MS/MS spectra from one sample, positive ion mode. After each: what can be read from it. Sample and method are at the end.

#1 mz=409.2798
(79.0544; 7) "C6H7+"
(81.0701; 22) "C6H9+"
(83.0493; 6) "C5H7O+"
(89.0598; 83) "C4H9O2+"
(93.0699; 21) "C7H9+"
(95.0856; 12) "C7H11+"
(97.0648; 13) "C6H9O+"
(97.1012; 11) "C7H13+"
(111.1169; 11) "C8H15+"
(121.1012; 40) "C9H13+"
(133.0860; 42) "C6H13O3+"
(139.1118; 100) "C9H15O+"
(171.1380; 13) "C10H19O2+"
(177.1123; 6) "C8H17O4+"
(183.1380; 94) "C11H19O2+"
(201.1485; 13) "C11H21O3+"
(239.1490; 7) "C10H23O6+"
(245.1749; 8) "C13H25O4+"
Call: C20H41O8+; most likely C20H40O8 as [M+H]+. No structure assigned. Eluted at 8.2 min.

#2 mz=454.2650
(81.0701; 5) "C6H9+"
(83.0857; 6) "C6H11+"
(89.0598; 25) "C4H9O2+"
(90.0631; 4)
(93.0700; 5) "C7H9+"
(95.0856; 4) "C7H11+"
(111.0805; 4) "C7H11O+"
(117.0547; 16) "C5H9O3+"
(121.1012; 7) "C9H13+"
(122.1046; 4)
(133.0860; 11) "C6H13O3+"
(139.1118; 18) "C9H15O+"
(140.1152; 11)
(183.1020; 6) "C10H15O3+"
(183.1381; 13) "C11H19O2+"
(184.1415; 11)
(215.1281; 100) "C11H19O4+"
(229.1436; 7) "C12H21O4+"
Call: C20H40NO10+; most likely C20H36O10 as [M+NH4]+. No structure assigned. Eluted at 8.3 min.

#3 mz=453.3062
(79.0545; 7) "C6H7+"
(81.0701; 22) "C6H9+"
(83.0493; 6) "C5H7O+"
(89.0599; 92) "C4H9O2+"
(93.0700; 19) "C7H9+"
(95.0856; 13) "C7H11+"
(97.0649; 11) "C6H9O+"
(97.1013; 10) "C7H13+"
(99.0442; 5) "C5H7O2+"
(111.1169; 12) "C8H15+"
(121.1013; 36) "C9H13+"
(133.0861; 44) "C6H13O3+"
(139.1119; 100) "C9H15O+"
(171.1382; 16) "C10H19O2+"
(177.1123; 10) "C8H17O4+"
(183.1382; 81) "C11H19O2+"
(201.1485; 10) "C11H21O3+"
(245.1750; 6) "C13H25O4+"
Call: C22H45O9+; most likely C22H44O9 as [M+H]+. No structure assigned. Eluted at 8.3 min.

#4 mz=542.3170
(83.0857; 5) "C6H11+"
(89.0599; 5) "C4H9O2+"
(111.0806; 4) "C7H11O+"
(117.0547; 30) "C5H9O3+"
(121.1011; 2)
(133.0860; 5) "C6H13O3+"
(139.1118; 5) "C9H15O+"
(157.0863; 2)
(161.0811; 3)
(183.1018; 6) "C10H15O3+"
(183.1380; 4) "C11H19O2+"
(215.1282; 100) "C11H19O4+"
(229.1431; 4)
(524.3566; 3)
Call: C24H48NO12+; most likely C24H44O12 as [M+NH4]+. No structure assigned. Eluted at 8.3 min.

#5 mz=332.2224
(85.0650; 100) "C5H9O+"
(230.1542; 16) "C15H20NO+"
(231.1383; 2)
(248.1649; 62) "C15H22NO2+ loss of C5H8O"
(290.2124; 2)
(314.1807; 2)
(314.2126; 6) "C20H28NO2+ loss of H2O"
(323.1316; 2)
(332.2229; 86) "precursor"
Call: Composition C20H30NO3+; not identified further. Eluted at 8.3 min.

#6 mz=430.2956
(81.0337; 12) "C5H5O+"
(81.0701; 8) "C6H9+"
(91.0543; 7) "C7H7+"
(93.0700; 13) "C7H9+"
(94.0652; 7) "C6H8N+"
(95.0492; 18) "C6H7O+"
(95.0856; 8) "C7H11+"
(96.0808; 95) "C6H10N+"
(107.0856; 13) "C8H11+"
(109.0649; 19) "C7H9O+"
(109.1013; 9) "C8H13+"
(112.0758; 94) "C6H10NO+"
(119.0856; 9) "C9H11+"
(121.0649; 13) "C8H9O+"
(121.1012; 10) "C9H13+"
(124.0758; 11) "C7H10NO+"
(126.0915; 9) "C7H12NO+"
(430.2953; 100) "precursor"
Call: Composition C26H40NO4+; not identified further. Eluted at 8.4 min.

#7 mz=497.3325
(79.0544; 7) "C6H7+"
(81.0701; 22) "C6H9+"
(83.0494; 7) "C5H7O+"
(87.0443; 6) "C4H7O2+"
(89.0598; 92) "C4H9O2+"
(93.0700; 21) "C7H9+"
(95.0856; 13) "C7H11+"
(97.0649; 13) "C6H9O+"
(97.1012; 10) "C7H13+"
(111.1170; 11) "C8H15+"
(121.1012; 36) "C9H13+"
(133.0860; 55) "C6H13O3+"
(139.1119; 100) "C9H15O+"
(171.1382; 19) "C10H19O2+"
(177.1123; 11) "C8H17O4+"
(183.1381; 69) "C11H19O2+"
(201.1482; 9) "C11H21O3+"
(245.1742; 4) "C13H25O4+"
Call: Composition C24H49O10+; not identified further. Likely class: Fatty Acyls. Eluted at 8.4 min.

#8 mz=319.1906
(107.0855; 23) "C8H11+"
(119.0856; 26) "C9H11+"
(121.1011; 25) "C9H13+"
(133.1014; 24) "C10H13+"
(145.1012; 30) "C11H13+"
(149.0961; 22) "C10H13O+"
(157.1011; 24) "C12H13+"
(159.1169; 24) "C12H15+"
(171.1170; 27) "C13H15+"
(185.1327; 23) "C14H17+"
(241.1587; 23) "C17H21O+ loss of C2H6O3"
(259.1698; 23) "C17H23O2+ loss of C2H4O2"
(273.1491; 22) "C17H21O3+ loss of C2H6O"
(273.1853; 35) "C18H25O2+ loss of CH2O2"
(283.1695; 28) "C19H23O2+ loss of 2 H2O"
(301.1439; 27)
(301.1801; 64) "C19H25O3+ loss of H2O"
(319.1910; 100) "precursor"
Call: Composition C19H27O4+; not identified further. Eluted at 8.4 min.

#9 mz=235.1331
(105.0699; 10) "C8H9+"
(119.0856; 14) "C9H11+"
(133.1012; 19) "C10H13+"
(143.0857; 8) "C11H11+ loss of C3H8O3"
(147.0441; 10) "C9H7O2+ loss of C5H12O"
(147.0805; 17) "C10H11O+ loss of C4H8O2"
(147.1170; 11) "C11H15+ loss of C3H4O3"
(157.1012; 9) "C12H13+ loss of C2H6O3"
(161.0962; 44) "C11H13O+ loss of C3H6O2"
(175.0754; 9) "C11H11O2+ loss of C3H8O"
(175.1118; 25) "C12H15O+ loss of C2H4O2"
(175.1481; 9)
(189.1274; 14) "C13H17O+ loss of CH2O2"
(193.1222; 9) "C12H17O2+ loss of C2H2O"
(203.1067; 27) "C13H15O2+ loss of CH4O"
(217.1226; 17) "C14H17O2+ loss of H2O"
(217.1577; 8)
(235.1328; 100) "precursor"
Call: Composition C14H19O3+; not identified further. Eluted at 8.4 min.

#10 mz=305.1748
(97.0649; 27) "C6H9O+"
(107.0856; 21) "C8H11+"
(109.0649; 32) "C7H9O+"
(119.0856; 23) "C9H11+"
(121.1012; 22) "C9H13+"
(145.1013; 24) "C11H13+"
(151.0756; 30) "C9H11O2+"
(157.1013; 24) "C12H13+"
(159.1169; 26) "C12H15+"
(161.0960; 21) "C11H13O+"
(171.1170; 22) "C13H15+"
(227.1431; 20) "C16H19O+ loss of C2H6O3"
(241.1590; 24) "C17H21O+ loss of CH2O2 + H2O"
(245.1539; 31) "C16H21O2+ loss of C2H4O2"
(259.1696; 44) "C17H23O2+ loss of CH2O2"
(269.1539; 23) "C18H21O2+ loss of 2 H2O"
(287.1646; 74) "C18H23O3+ loss of H2O"
(305.1740; 100) "precursor"
Call: Composition C18H25O4+; not identified further. Eluted at 8.4 min.

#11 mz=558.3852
(81.0701; 16) "C6H9+"
(87.0442; 6) "C4H7O2+"
(89.0598; 100) "C4H9O2+"
(93.0699; 11) "C7H9+"
(95.0856; 8) "C7H11+"
(97.0648; 9) "C6H9O+"
(97.1012; 8) "C7H13+"
(111.1169; 10) "C8H15+"
(117.0911; 14) "C6H13O2+"
(121.1012; 29) "C9H13+"
(133.0860; 66) "C6H13O3+"
(139.1118; 98) "C9H15O+"
(171.1380; 32) "C10H19O2+"
(177.1122; 21) "C8H17O4+"
(183.1381; 60) "C11H19O2+"
(201.1486; 7) "C11H21O3+"
(509.3323; 7) "C25H49O10+ loss of CH7NO"
(541.3577; 9) "C26H53O11+ loss of NH3"
Call: C26H56NO11+; most likely C26H52O11 as [M+NH4]+. No structure assigned. Likely class: Fatty Acyls. Eluted at 8.4 min.
Structure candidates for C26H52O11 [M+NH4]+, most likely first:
  COC(=O)CCCCCCCCOCCOCCOCCOCCOCCOCCOCCOCCO (in silico) (14%)
  not listed (86%)

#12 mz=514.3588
(81.0701; 19) "C6H9+"
(89.0599; 89) "C4H9O2+"
(93.0700; 13) "C7H9+"
(95.0856; 11) "C7H11+"
(97.0650; 11) "C6H9O+"
(97.1014; 9) "C7H13+"
(111.1170; 10) "C8H15+"
(121.1014; 32) "C9H13+"
(133.0861; 64) "C6H13O3+"
(139.1120; 100) "C9H15O+"
(171.1383; 30) "C10H19O2+"
(177.1126; 17) "C8H17O4+"
(183.1382; 70) "C11H19O2+"
(201.1489; 8) "C11H21O3+"
(215.1282; 28) "C11H19O4+"
(327.2012; 9) "C14H31O8+"
(465.3066; 11) "C23H45O9+ loss of CH7NO"
(497.3336; 12) "C24H49O10+ loss of NH3"
Call: C24H52NO10+; most likely C24H48O10 as [M+NH4]+. No structure assigned. Eluted at 8.4 min.
Structure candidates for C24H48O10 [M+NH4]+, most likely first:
  COC(=O)CCCCCCCCOCCOCCOCCOCCOCCOCCOCCO (in silico) (10%)
  not listed (90%)

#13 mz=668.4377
(81.0701; 4) "C6H9+"
(85.0651; 5) "C5H9O+"
(88.0395; 25) "C3H6NO2+"
(93.0700; 6) "C7H9+"
(95.0856; 4) "C7H11+"
(107.0856; 7) "C8H11+"
(111.0807; 8) "C7H11O+"
(119.0857; 7) "C9H11+"
(121.1013; 12) "C9H13+"
(133.1013; 4) "C10H13+"
(135.1170; 4) "C10H15+"
(137.0964; 5) "C9H13O+"
(155.1069; 6) "C9H15O2+"
(175.1485; 6) "C13H19+"
(280.1911; 6) "C16H26NO3+"
(298.2022; 10) "C16H28NO4+"
(650.4280; 15) "C36H60NO9+ loss of H2O"
(668.4382; 100) "precursor"
Call: Composition C36H62NO10+; not identified further. Eluted at 8.4 min.

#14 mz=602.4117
(81.0701; 18) "C6H9+"
(87.0442; 8) "C4H7O2+"
(89.0598; 100) "C4H9O2+"
(93.0700; 13) "C7H9+"
(95.0856; 9) "C7H11+"
(97.0649; 9) "C6H9O+"
(97.1013; 8) "C7H13+"
(111.1169; 10) "C8H15+"
(117.0911; 9) "C6H13O2+"
(121.1013; 29) "C9H13+"
(133.0860; 67) "C6H13O3+"
(139.1119; 100) "C9H15O+"
(171.1381; 31) "C10H19O2+"
(177.1123; 20) "C8H17O4+"
(183.1382; 48) "C11H19O2+"
(201.1486; 6) "C11H21O3+"
(215.1643; 6) "C12H23O3+"
(585.3846; 6) "C28H57O12+ loss of NH3"
Call: C28H60NO12+; most likely C28H56O12 as [M+NH4]+. No structure assigned. Likely class: Fatty Acyls. Eluted at 8.4 min.

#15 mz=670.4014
(83.0858; 7) "C6H11+"
(89.0599; 6) "C4H9O2+"
(97.1013; 4) "C7H13+"
(99.0442; 4) "C5H7O2+"
(111.0806; 4)
(125.0962; 5) "C8H13O+"
(133.0861; 3)
(183.1018; 8) "C10H15O3+"
(197.1170; 4) "C11H17O3+"
(201.1124; 91) "C10H17O4+"
(215.1282; 100) "C11H19O4+"
(245.1388; 13) "C12H21O5+"
(259.1544; 12) "C13H23O5+"
(289.1645; 6) "C14H25O6+"
(303.1809; 6) "C15H27O6+"
(333.1916; 3)
(415.2318; 3)
(635.3651; 6) "C31H55O13+ loss of H2O + NH3"
Call: C31H60NO14+; most likely C31H56O14 as [M+NH4]+. No structure assigned. Likely class: Carboxylic acids and derivatives. Eluted at 8.4 min.
Structure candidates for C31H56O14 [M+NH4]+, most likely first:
  O=C(O)CCCCCCCC(=O)OCCOCCOCCOCCOCCOCCOCCOC(=O)CCCCCCC(=O)O (in silico) (19%)
  not listed (81%)

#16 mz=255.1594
(95.0868; 5)
(107.0857; 3)
(109.1013; 16) "C8H13+"
(111.0806; 4)
(125.0963; 5) "C8H13O+"
(135.0806; 5) "C9H11O+"
(137.0963; 7) "C9H13O+"
(139.0755; 16) "C8H11O2+"
(149.1327; 11) "C11H17+"
(151.1484; 11) "C11H19+"
(153.0913; 4)
(167.1433; 8) "C11H19O+ loss of C3H4O3"
(177.1277; 3)
(191.1434; 4) "C13H19O+ loss of CH2O2 + H2O"
(193.1590; 3)
(195.1382; 100) "C12H19O2+ loss of C2H4O2"
(237.1483; 3)
(255.1585; 11) "precursor"
Call: Composition C14H23O4+; not identified further. Eluted at 8.5 min.

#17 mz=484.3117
(81.0702; 20) "C6H9+"
(87.0442; 20) "C4H7O2+"
(89.0599; 25) "C4H9O2+"
(93.0701; 11) "C7H9+"
(95.0856; 12) "C7H11+"
(103.0391; 80) "C4H7O3+"
(103.0755; 42) "C5H11O2+"
(121.1014; 28) "C9H13+"
(131.0704; 21) "C6H11O3+"
(133.0861; 18) "C6H13O3+"
(139.1120; 100) "C9H15O+"
(145.0862; 20) "C7H13O3+"
(147.1018; 35) "C7H15O3+"
(171.1384; 26) "C10H19O2+"
(183.1383; 36) "C11H19O2+"
(214.1591; 13) "C15H20N+"
(229.1829; 44) "C16H23N+•"
(389.2546; 15) "C20H37O7+ loss of C2H9NO3"
Call: Composition C22H46NO10+; not identified further. Eluted at 8.5 min.

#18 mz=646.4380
(79.0545; 4) "C6H7+"
(81.0701; 17) "C6H9+"
(87.0442; 11) "C4H7O2+"
(89.0599; 100) "C4H9O2+"
(93.0700; 11) "C7H9+"
(95.0856; 9) "C7H11+"
(97.0649; 9) "C6H9O+"
(97.1013; 8) "C7H13+"
(111.1169; 9) "C8H15+"
(117.0911; 10) "C6H13O2+"
(121.1013; 28) "C9H13+"
(133.0860; 67) "C6H13O3+"
(139.1119; 98) "C9H15O+"
(171.1382; 32) "C10H19O2+"
(177.1124; 21) "C8H17O4+"
(183.1382; 37) "C11H19O2+"
(201.1486; 4) "C11H21O3+"
(215.1645; 6) "C12H23O3+"
Call: C30H64NO13+; most likely C30H60O13 as [M+NH4]+. No structure assigned. Eluted at 8.5 min.

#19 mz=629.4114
(79.0546; 7) "C6H7+"
(81.0702; 18) "C6H9+"
(83.0495; 9) "C5H7O+"
(87.0442; 12) "C4H7O2+"
(89.0599; 100) "C4H9O2+"
(93.0702; 16) "C7H9+"
(95.0493; 7) "C6H7O+"
(95.0856; 12) "C7H11+"
(97.0651; 11) "C6H9O+"
(97.1013; 7) "C7H13+"
(111.1171; 10) "C8H15+"
(117.0911; 9) "C6H13O2+"
(121.1013; 31) "C9H13+"
(133.0862; 50) "C6H13O3+"
(139.1120; 87) "C9H15O+"
(171.1382; 16) "C10H19O2+"
(177.1131; 12) "C8H17O4+"
(183.1381; 41) "C11H19O2+"
Call: C30H61O13+; most likely C30H60O13 as [M+H]+. No structure assigned. Eluted at 8.5 min.
Structure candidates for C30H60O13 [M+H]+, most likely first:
  COC(=O)CCCCCCCCOCCOCCOCCOCCOCCOCCOCCOCCOCCOCCO (in silico) (13%)
  not listed (87%)

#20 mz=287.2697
(145.1015; 2)
(185.1331; 2)
(226.2170; 100) "C14H28NO+ loss of C2H7NO"
(227.1442; 3)
(241.1589; 3)
(269.1545; 4)
(270.2432; 12) "C16H32NO2+ loss of NH3"
(287.2697; 21) "precursor"
Call: C16H35N2O2+; most likely C16H34N2O2 as [M+H]+. No structure assigned. Eluted at 8.5 min.
Structure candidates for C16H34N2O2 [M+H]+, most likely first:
  N-[2-(2-hydroxyethylamino)ethyl]dodecanamide, CCCCCCCCCCCC(=O)NCCNCCO (46%)
  not listed (54%)

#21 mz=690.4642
(81.0701; 17) "C6H9+"
(83.0494; 4) "C5H7O+"
(87.0443; 12) "C4H7O2+"
(89.0599; 100) "C4H9O2+"
(93.0701; 12) "C7H9+"
(95.0857; 8) "C7H11+"
(97.0649; 9) "C6H9O+"
(97.1013; 7) "C7H13+"
(111.1170; 9) "C8H15+"
(117.0912; 10) "C6H13O2+"
(121.1013; 28) "C9H13+"
(131.0704; 4) "C6H11O3+"
(133.0861; 64) "C6H13O3+"
(139.1120; 93) "C9H15O+"
(171.1382; 28) "C10H19O2+"
(177.1124; 18) "C8H17O4+"
(183.1382; 32) "C11H19O2+"
(215.1646; 6) "C12H23O3+"
Call: C32H68NO14+; most likely C32H64O14 as [M+NH4]+. No structure assigned. Likely class: Fatty Acyls. Eluted at 8.5 min.

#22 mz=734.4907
(79.0546; 4)
(81.0701; 16) "C6H9+"
(87.0442; 16) "C4H7O2+"
(89.0599; 100) "C4H9O2+"
(93.0700; 11) "C7H9+"
(95.0856; 8) "C7H11+"
(97.0649; 9) "C6H9O+"
(97.1013; 8) "C7H13+"
(111.1169; 9) "C8H15+"
(117.0912; 13) "C6H13O2+"
(121.1013; 27) "C9H13+"
(131.0703; 4) "C6H11O3+"
(133.0860; 64) "C6H13O3+"
(139.1119; 91) "C9H15O+"
(171.1382; 31) "C10H19O2+"
(177.1124; 20) "C8H17O4+"
(183.1382; 29) "C11H19O2+"
(215.1643; 6) "C12H23O3+"
Call: C34H72NO15+; most likely C34H68O15 as [M+NH4]+. No structure assigned. Likely class: Fatty Acyls. Eluted at 8.5 min.

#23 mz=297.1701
(107.0857; 3)
(135.0806; 2)
(139.0391; 27) "C7H7O3+"
(149.0963; 3)
(153.0912; 37) "C9H13O2+"
(195.1018; 100) "C11H15O3+"
(223.0965; 3)
(279.1598; 8) "C16H23O4+ loss of H2O"
(297.1726; 3) "precursor"
Call: Composition C16H25O5+; not identified further. Eluted at 8.5 min.

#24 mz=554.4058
(95.0857; 8) "C7H11+"
(102.0551; 3) "C4H8NO2+"
(107.0856; 3) "C8H11+"
(110.0966; 3) "C7H12N+"
(138.0915; 3) "C8H12NO+"
(147.1171; 3) "C11H15+"
(156.1022; 13) "C8H14NO2+"
(238.1806; 9) "C14H24NO2+"
(284.2222; 3) "C16H30NO3+"
(294.2069; 6) "C17H28NO3+"
(312.2173; 13) "C17H30NO4+"
(444.3477; 8) "C28H46NO3+"
(462.3584; 8) "C28H48NO4+ loss of C3H8O3"
(480.3692; 6) "C28H50NO5+ loss of C3H6O2"
(500.3739; 7) "C31H50NO4+ loss of 3 H2O"
(518.3847; 17) "C31H52NO5+ loss of 2 H2O"
(536.3953; 22) "C31H54NO6+ loss of H2O"
(554.4061; 100) "precursor"
Call: C31H56NO7+; most likely C31H55NO7 as [M+H]+. No structure assigned. Eluted at 8.6 min.

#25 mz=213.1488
(81.0701; 4) "C6H9+"
(83.0858; 6) "C6H11+"
(87.0806; 6) "C5H11O+"
(93.0700; 3)
(97.0650; 7) "C6H9O+"
(99.0806; 44) "C6H11O+"
(107.0857; 3)
(109.0650; 8) "C7H9O+"
(111.0806; 9) "C7H11O+"
(121.1013; 3)
(127.0755; 12) "C7H11O2+ loss of C5H10O"
(129.0911; 4) "C7H13O2+ loss of C5H8O"
(139.0392; 5)
(139.0756; 4) "C8H11O2+ loss of C4H10O"
(141.0912; 100) "C8H13O2+ loss of C4H8O"
(195.1017; 3)
(195.1381; 4) "C12H19O2+ loss of H2O"
(213.1485; 6) "precursor"
Call: Composition C12H21O3+; not identified further. Eluted at 8.6 min.

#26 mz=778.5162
(81.0701; 16) "C6H9+"
(87.0443; 16) "C4H7O2+"
(89.0599; 100) "C4H9O2+"
(93.0700; 11) "C7H9+"
(95.0856; 8) "C7H11+"
(97.0650; 11) "C6H9O+"
(97.1012; 8) "C7H13+"
(111.1170; 8) "C8H15+"
(117.0910; 11) "C6H13O2+"
(121.1013; 28) "C9H13+"
(131.0702; 5) "C6H11O3+"
(133.0861; 64) "C6H13O3+"
(139.1119; 90) "C9H15O+"
(171.1382; 31) "C10H19O2+"
(177.1124; 18) "C8H17O4+"
(183.1381; 25) "C11H19O2+"
(215.1650; 6) "C12H23O3+"
(240.2318; 5) "C15H30NO+"
Call: C36H76NO16+; most likely C36H72O16 as [M+NH4]+. No structure assigned. Eluted at 8.6 min.

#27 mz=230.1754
(83.0858; 3)
(87.0806; 5) "C5H11O+"
(97.0649; 7) "C6H9O+"
(99.0806; 23) "C6H11O+"
(109.0650; 7) "C7H9O+"
(111.0806; 7) "C7H11O+"
(115.0755; 6) "C6H11O2+"
(125.1326; 3)
(127.0755; 10) "C7H11O2+"
(129.0911; 11) "C7H13O2+"
(139.0756; 3)
(141.0911; 99) "C8H13O2+ loss of C4H11NO"
(145.0860; 3)
(153.1277; 3)
(157.0861; 2)
(195.1382; 5) "C12H19O2+ loss of H2O + NH3"
(213.1488; 100) "C12H21O3+ loss of NH3"
Call: C12H24NO3+; most likely C12H20O3 as [M+NH4]+. No structure assigned. Eluted at 8.6 min.

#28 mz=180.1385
(93.0701; 1)
(97.9915; 6)
(110.0602; 1) "C6H8NO+ loss of C5H10"
(111.0680; 1)
(116.0020; 6)
(124.0759; 18) "C7H10NO+ loss of C4H8"
(134.0124; 1)
(136.0760; 1) "C8H10NO+ loss of C3H8"
(137.0837; 15) "C8H11NO+•"
(138.0914; 2) "C8H12NO+ loss of C3H6"
(138.1279; 1)
(139.0179; 1)
(180.1385; 100) "precursor"
Call: Composition C11H18NO+; not identified further. Eluted at 8.7 min.

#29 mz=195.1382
(89.0599; 17)
(93.0700; 18) "C7H9+"
(95.0857; 10) "C7H11+"
(107.0857; 20) "C8H11+ loss of C4H8O2"
(109.1014; 10) "C8H13+ loss of C4H6O2"
(111.0805; 16) "C7H11O+ loss of C5H8O"
(121.1013; 22) "C9H13+ loss of C3H6O2"
(127.0755; 27) "C7H11O2+ loss of C5H8"
(135.0806; 22) "C9H11O+ loss of C3H8O"
(135.1169; 28) "C10H15+ loss of C2H4O2"
(137.0963; 11) "C9H13O+ loss of C3H6O"
(139.0755; 43) "C8H11O2+ loss of C4H8"
(149.0964; 13) "C10H13O+ loss of C2H6O"
(149.1326; 11) "C11H17+ loss of CH2O2"
(153.0912; 10) "C9H13O2+ loss of C3H6"
(177.0910; 10)
(177.1276; 15) "C12H17O+ loss of H2O"
(195.1380; 100) "precursor"
Call: Composition C12H19O2+; not identified further. Eluted at 8.7 min.

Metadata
Source given for the study: environmental samples
Acquired on: Q Exactive
Material: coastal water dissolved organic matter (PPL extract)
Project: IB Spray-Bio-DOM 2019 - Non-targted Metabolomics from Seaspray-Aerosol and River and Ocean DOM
